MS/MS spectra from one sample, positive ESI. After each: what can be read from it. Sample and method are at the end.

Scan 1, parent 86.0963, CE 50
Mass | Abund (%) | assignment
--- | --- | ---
41.038 | 12 | C3H5+ (loss of C2H7N)
42.034 | 2 | C2H4N+ (loss of C3H8)
43.054 | 12 | C3H7+ (loss of C2H5N)
44.049 | 46 | C2H6N+ (loss of C3H6)
57.057 | 2 | 
58.065 | 2 | 
69.033 | 2 | 
69.070 | 16 | C5H9+ (loss of NH3)
86.096 | 100 | precursor
Ion formula C5H12N+; adduct and structure open. May be an in-source fragment. Confidence 1.00. Eluted at 18.1 min.

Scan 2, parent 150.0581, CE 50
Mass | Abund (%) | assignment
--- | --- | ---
42.038 | 4 | 
49.992 | 5 | 
56.049 | 100 | C3H6N+ (loss of C2H6O2S)
61.011 | 70 | C2H5S+ (loss of C3H7NO2)
74.024 | 9 | C2H4NO2+ (loss of C3H8S)
85.029 | 6 | C4H5O2+ (loss of CH7NS)
87.026 | 8 | C4H7S+ (loss of CH5NO2)
87.058 | 5 | 
102.054 | 9 | C4H8NO2+ (loss of CH4S)
104.053 | 39 | C4H10NS+ (loss of CH2O2)
133.031 | 27 | C5H9O2S+ (loss of NH3)
Putatively Methionine (C5H11NO2S, [M+H]+): CSCCC(N)C(=O)O. (Organic acids and derivatives / Carboxylic acids and derivatives). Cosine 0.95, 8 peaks. Eluted at 18.1 min.

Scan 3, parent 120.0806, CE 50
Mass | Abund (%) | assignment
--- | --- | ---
42.034 | 2 | C2H4N+ (loss of C6H6)
56.049 | 24 | C3H6N+ (loss of C5H4)
57.034 | 2 | 
70.928 | 1 | 
73.000 | 1 | 
74.060 | 24 | 
77.039 | 2 | C6H5+ (loss of C2H5N)
91.054 | 5 | C7H7+ (loss of CH3N)
93.070 | 9 | C7H9+ (loss of HCN)
102.055 | 3 | 
103.054 | 46 | C8H7+ (loss of NH3)
105.045 | 2 | 
118.065 | 1 | 
120.081 | 100 | precursor
Ion formula C8H10N+; adduct and structure open. May be an in-source fragment. Confidence 1.00. Eluted at 18.1 min.

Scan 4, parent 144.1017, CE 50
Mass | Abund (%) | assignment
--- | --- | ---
70.065 | 30 | C4H8N+ (loss of C3H6O2)
98.060 | 30 | C5H8NO+ (loss of C2H6O)
98.096 | 100 | C6H12N+ (loss of CH2O2)
144.102 | 31 | precursor
Ion formula C7H14NO2+; adduct and structure open. Class: Carboxylic acids and derivatives. Confidence 1.00. Eluted at 18.1 min.

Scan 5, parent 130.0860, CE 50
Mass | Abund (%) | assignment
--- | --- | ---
56.049 | 6 | C3H6N+ (loss of C3H6O2)
84.044 | 20 | C4H6NO+ (loss of C2H6O)
84.081 | 100 | C5H10N+ (loss of CH2O2)
130.086 | 24 | precursor
Ion formula C6H12NO2+; adduct and structure open. Class: Carboxylic acids and derivatives. Confidence 1.00. Eluted at 18.1 min.

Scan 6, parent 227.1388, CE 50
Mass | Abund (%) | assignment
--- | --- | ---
68.049 | 47 | C4H6N+
70.065 | 100 | C4H8N+
72.081 | 34 | C4H10N+
82.065 | 64 | C5H8N+
86.097 | 33 | C5H12N+
113.071 | 28 | C5H9N2O+
153.138 | 47 | C9H17N2+ (loss of C2H2O3)
Likely formula C11H18N2O3 ([M+H]+, ion C11H19N2O3+). Class: Carboxylic acids and derivatives. Confidence 0.90. Eluted at 18.1 min.

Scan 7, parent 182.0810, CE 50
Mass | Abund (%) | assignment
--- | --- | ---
91.055 | 65 | C7H7+ (loss of C2H5NO3)
109.076 | 44 | 
119.049 | 58 | C8H7O+ (loss of CH5NO2)
123.044 | 60 | C7H7O2+ (loss of C2H5NO)
136.075 | 100 | C8H10NO+ (loss of CH2O2)
165.053 | 45 | 
Level 2: Tyrosine | C9H11NO3 | [M+H]+ | NC(Cc1ccc(O)cc1)C(=O)O. (Organic acids and derivatives / Carboxylic acids and derivatives). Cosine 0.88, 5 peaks. Eluted at 18.1 min.

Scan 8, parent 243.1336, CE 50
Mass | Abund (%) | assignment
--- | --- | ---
56.906 | 10 | 
57.044 | 9 | C2H5N2+
58.065 | 11 | C3H8N+
64.973 | 10 | 
70.065 | 27 | C4H8N+
84.044 | 12 | C4H6NO+
84.081 | 57 | C5H10N+
86.097 | 16 | C5H12N+
98.060 | 36 | C5H8NO+
98.096 | 100 | C6H12N+
133.846 | 12 | 
161.006 | 10 | 
201.042 | 11 | 
226.164 | 20 | 
Ion formula C11H19N2O4+; adduct and structure open. Confidence 0.99. Eluted at 18.1 min.

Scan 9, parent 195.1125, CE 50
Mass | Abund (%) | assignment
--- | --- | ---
62.057 | 21 | 
70.065 | 100 | C4H8N+
98.060 | 63 | C5H8NO+ (loss of C5H7NO)
160.112 | 22 | 
175.155 | 21 | 
195.114 | 46 | precursor
Ion formula C10H15N2O2+; adduct and structure open. Confidence 1.00. Eluted at 18.1 min.

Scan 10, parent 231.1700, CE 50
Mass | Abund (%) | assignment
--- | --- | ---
55.054 | 14 | C4H7+
69.070 | 7 | 
70.065 | 4 | C4H8N+
72.081 | 100 | C4H10N+
85.021 | 2 | 
86.096 | 84 | C5H12N+
87.116 | 2 | 
132.101 | 4 | C6H14NO2+ (loss of C5H9NO)
151.911 | 2 | 
168.048 | 2 | 
[M+H]+, C11H22N2O3, CCC(C)C(NC(=O)C(N)C(C)C)C(=O)O, ValylIsoleucine [level 2] Isomers are not excluded. (Organic acids and derivatives / Carboxylic acids and derivatives). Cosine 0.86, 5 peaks. Eluted at 18.1 min.

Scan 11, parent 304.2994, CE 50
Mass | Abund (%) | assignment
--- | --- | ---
58.065 | 36 | C3H8N+
91.054 | 100 | C7H7+
212.237 | 21 | C14H30N+ (loss of C7H8)
304.300 | 29 | precursor
[M]+ of C21H38N: Benzododecinium, CCCCCCCCCCCC[N+](C)(C)Cc1ccccc1, or an isomer much like it. Class: Benzene and substituted derivatives. Confidence 0.97. Eluted at 18.1 min.
Ranked candidates for C21H38N [M]+: 0.97 Benzododecinium, CCCCCCCCCCCC[N+](C)(C)Cc1ccccc1 | 0.03 not listed

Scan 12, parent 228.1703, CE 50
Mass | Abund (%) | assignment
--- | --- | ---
70.065 | 81 | C4H8N+
72.081 | 67 | C4H10N+
73.065 | 24 | C4H9O+
84.081 | 67 | C5H10N+
127.087 | 53 | C6H11N2O+
137.959 | 22 | 
152.961 | 23 | 
183.150 | 26 | C10H19N2O+ (loss of CH3NO)
211.144 | 100 | C11H19N2O2+ (loss of NH3)
Ion formula C11H22N3O2+; adduct and structure open. Confidence 0.97. Eluted at 18.1 min.

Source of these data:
Organism or sample type: Escherichia coli
Acquired on: Thermo Orbitrap Exploris 240
This injection: dose: 4x MIC; time: 2 h; strain: clinical isolate; material: culture supernatant
Study: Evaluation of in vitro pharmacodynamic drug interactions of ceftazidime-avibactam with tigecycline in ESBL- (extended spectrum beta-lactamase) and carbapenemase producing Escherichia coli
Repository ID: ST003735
